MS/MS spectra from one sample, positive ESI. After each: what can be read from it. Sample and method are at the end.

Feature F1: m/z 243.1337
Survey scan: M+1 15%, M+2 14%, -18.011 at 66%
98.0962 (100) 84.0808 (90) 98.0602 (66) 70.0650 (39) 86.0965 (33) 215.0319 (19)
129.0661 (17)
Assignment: The ion is C11H19N2O4+. (p = 0.99). tR 19.8 min. CE 50.
Peaks: 129.0661 = C5H9N2O2+; 98.0962 = C6H12N+; 98.0602 = C5H8NO+; 86.0965 = C5H12N+; 84.0808 = C5H10N+; 70.0650 = C4H8N+

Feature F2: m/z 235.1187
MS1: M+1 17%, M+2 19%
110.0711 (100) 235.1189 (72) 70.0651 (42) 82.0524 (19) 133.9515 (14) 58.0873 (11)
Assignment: Cyclo(his-pro), O=C1C(Cc2cnc[nH]2)N=C(O)C2CCCN12; C11H14N4O2, [M+H]+. No standard was run. Likely class: Carboxylic acids and derivatives. (p = 0.96). tR 19.8 min. CE 50.
Peaks: 235.1189 = precursor; 110.0711 = C5H8N3+ histidine immonium; 70.0651 = C4H8N+ pyrrolinium (proline/pyrrolidine immonium)
Chance of each structure for C11H14N4O2 [M+H]+: Cyclo(his-pro), O=C1C(Cc2cnc[nH]2)N=C(O)C2CCCN12, p=96%; other, p=4%

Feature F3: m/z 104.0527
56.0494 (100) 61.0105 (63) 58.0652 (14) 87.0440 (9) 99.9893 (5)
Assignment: The ion is C4H10NS+. Possibly formed in the source. (p = 1.00). tR 19.8 min. CE 50.
Peaks: 61.0105 = C2H5S+ loss of C2H5N; 58.0652 = C3H8N+ loss of CH2S; 56.0494 = C3H6N+ loss of CH4S

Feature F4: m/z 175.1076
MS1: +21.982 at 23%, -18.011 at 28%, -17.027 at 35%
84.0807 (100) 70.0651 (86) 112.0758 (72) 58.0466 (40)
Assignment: The ion is C7H15N2O3+. (p = 0.99). tR 19.8 min. CE 50.
Peaks: 112.0758 = C6H10NO+ loss of CH5NO2; 84.0807 = C5H10N+ loss of C2H5NO3; 70.0651 = C4H8N+
Chance of each structure for C7H14N2O3 [M+H]+: N-epsilon-Formyl-L-lysine, NC(CCCCNC=O)C(=O)O, p=20%; other, p=80%

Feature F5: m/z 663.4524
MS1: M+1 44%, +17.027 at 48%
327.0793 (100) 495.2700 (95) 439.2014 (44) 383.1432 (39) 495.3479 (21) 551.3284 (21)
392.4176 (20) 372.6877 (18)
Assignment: Unassigned. tR 19.8 min. CE 50.

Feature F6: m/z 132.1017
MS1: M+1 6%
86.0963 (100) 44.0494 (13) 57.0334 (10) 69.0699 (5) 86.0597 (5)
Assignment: Level 3: C6H13NO2 | [M+H]+ | Leucine or isomer | CC(C)CC(N)C(=O)O Alternative with the same formula: Norleucine (CCCCC(N)C(=O)O). Compound class: Organic acids and derivatives / Carboxylic acids and derivatives. tR 19.8 min. CE 50.
Peaks: 86.0963 = C5H12N+ loss of CH2O2; 69.0699 = C5H9+ loss of CH5NO2; 44.0494 = C2H6N+ loss of C4H8O2

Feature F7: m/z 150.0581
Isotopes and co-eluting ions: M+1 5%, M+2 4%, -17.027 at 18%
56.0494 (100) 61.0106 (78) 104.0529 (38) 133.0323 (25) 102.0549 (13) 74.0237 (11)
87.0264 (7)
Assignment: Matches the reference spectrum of Methionine. Formula C5H11NO2S, ion [M+H]+, structure CSCCC(N)C(=O)O. tR 19.8 min. CE 50.
Peaks: 133.0323 = C5H9O2S+ loss of NH3; 104.0529 = C4H10NS+ loss of CH2O2; 102.0549 = C4H8NO2+ loss of CH4S; 87.0264 = C4H7S+ loss of CH5NO2; 74.0237 = C2H4NO2+ loss of C3H8S; 61.0106 = C2H5S+ loss of C3H7NO2; 56.0494 = C3H6N+ loss of C2H6O2S

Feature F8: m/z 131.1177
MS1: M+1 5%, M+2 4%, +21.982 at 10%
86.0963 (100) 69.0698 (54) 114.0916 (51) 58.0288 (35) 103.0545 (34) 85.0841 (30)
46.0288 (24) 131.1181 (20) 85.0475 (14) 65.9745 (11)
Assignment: Likely formula C6H14N2O ([M+H]+, ion C6H15N2O+). Likely class: Carboxylic acids and derivatives. (p = 0.97). tR 19.8 min. CE 50.
Peaks: 131.1181 = precursor; 114.0916 = C6H12NO+ loss of NH3; 86.0963 = C5H12N+ loss of CH3NO; 69.0698 = C5H9+ loss of CH6N2O; 58.0288 = C2H4NO+ loss of C4H11N; 46.0288 = CH4NO+ loss of C5H11N
Chance of each structure for C6H14N2O [M+H]+: N-(5-aminopentyl)formamide, NCCCCCNC=O, p=45%; other, p=55%

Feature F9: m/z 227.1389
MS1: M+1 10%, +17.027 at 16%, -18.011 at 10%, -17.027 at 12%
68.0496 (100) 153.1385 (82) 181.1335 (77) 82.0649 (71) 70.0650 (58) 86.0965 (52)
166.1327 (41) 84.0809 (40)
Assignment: Likely formula C11H18N2O3 ([M+H]+, ion C11H19N2O3+). Likely class: Carboxylic acids and derivatives. (p = 0.93). tR 19.8 min. CE 50.
Peaks: 181.1335 = C10H17N2O+ loss of CH2O2; 153.1385 = C9H17N2+ loss of C2H2O3; 86.0965 = C5H12N+; 84.0809 = C5H10N+; 82.0649 = C5H8N+; 70.0650 = C4H8N+; 68.0496 = C4H6N+
Chance of each structure for C11H18N2O3 [M+H]+: cyclo(L-Leu-L-4-Hyp), CC(C)CC1NC(=O)C2CC(O)CN2C1=O, p=12%; CC(C)CC1NC(=O)C2C(O)CCN2C1=O, p=10%; CCC(C)C1NC(=O)C2C(O)CCN2C1=O, p=7%; CCC(C)C1NC(=O)C2CCC(O)N2C1=O, p=4%; Staphyloamide A, CCC(C)C1NC(=O)C2(O)CCCN2C1=O, p=4%; other, p=63%

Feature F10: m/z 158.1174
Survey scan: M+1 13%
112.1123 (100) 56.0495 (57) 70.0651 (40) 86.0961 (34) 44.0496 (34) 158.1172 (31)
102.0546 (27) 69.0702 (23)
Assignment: Likely formula C8H15NO2 ([M+H]+, ion C8H16NO2+). Likely class: Carboxylic acids and derivatives. (p = 0.85). tR 19.8 min. CE 50.
Peaks: 158.1172 = precursor; 112.1123 = C7H14N+ loss of CH2O2; 102.0546 = C4H8NO2+ loss of C4H8; 86.0961 = C5H12N+ loss of C3H4O2; 70.0651 = C4H8N+ loss of C4H8O2; 69.0702 = C5H9+ loss of C3H7NO2; 56.0495 = C3H6N+; 44.0496 = C2H6N+
Chance of each structure for C8H15NO2 [M+H]+: 2-(ethenylamino)-4-methylpentanoic acid, C=CNC(CC(C)C)C(=O)O, p=19%; 2-methyl-4-(2-methylpropyl)-1,3-oxazolidin-5-one, CC(C)CC1NC(C)OC1=O, p=9%; 2-(pentylideneamino)propanoic acid, CCCCC=NC(C)C(=O)O, p=6%; C=CNC(C(=O)O)C(C)CC (in silico), p=5%; other, p=61%

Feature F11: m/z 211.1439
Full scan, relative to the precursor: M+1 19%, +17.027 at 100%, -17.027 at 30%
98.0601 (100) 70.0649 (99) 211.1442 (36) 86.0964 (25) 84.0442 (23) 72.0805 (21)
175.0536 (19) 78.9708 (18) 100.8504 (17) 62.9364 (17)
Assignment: The ion is C11H19N2O2+. Likely class: Carboxylic acids and derivatives. (p = 1.00). tR 19.8 min. CE 50.
Peaks: 211.1442 = precursor; 98.0601 = C5H8NO+; 86.0964 = C5H12N+; 84.0442 = C4H6NO+; 72.0805 = C4H10N+; 70.0649 = C4H8N+

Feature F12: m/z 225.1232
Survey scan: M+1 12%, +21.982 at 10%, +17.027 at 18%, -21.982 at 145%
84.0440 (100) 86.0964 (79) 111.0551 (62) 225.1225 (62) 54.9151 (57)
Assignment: The ion is C11H17N2O3+. Likely class: Carboxylic acids and derivatives. (p = 0.98). tR 19.8 min. CE 50.
Peaks: 225.1225 = precursor; 111.0551 = C5H7N2O+; 86.0964 = C5H12N+; 84.0440 = C4H6NO+
Chance of each structure: Pyroglutamylleucine, CC(C)CC(NC(=O)C1CCC(=O)N1)C(=O)O as [M+H-H2O]+, p=15%; 2-(3-cyclopentyloxy-5-methyl-1H-pyrazol-4-yl)acetic acid, Cc1[nH]nc(OC2CCCC2)c1CC(=O)O as [M+H]+, p=5%; other, p=80%

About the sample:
Sample origin: Escherichia coli
Instrument: Thermo Orbitrap Exploris 240
Material: culture supernatant
Dose: 4x MIC
Time: 4 h
Strain: clinical isolate
Data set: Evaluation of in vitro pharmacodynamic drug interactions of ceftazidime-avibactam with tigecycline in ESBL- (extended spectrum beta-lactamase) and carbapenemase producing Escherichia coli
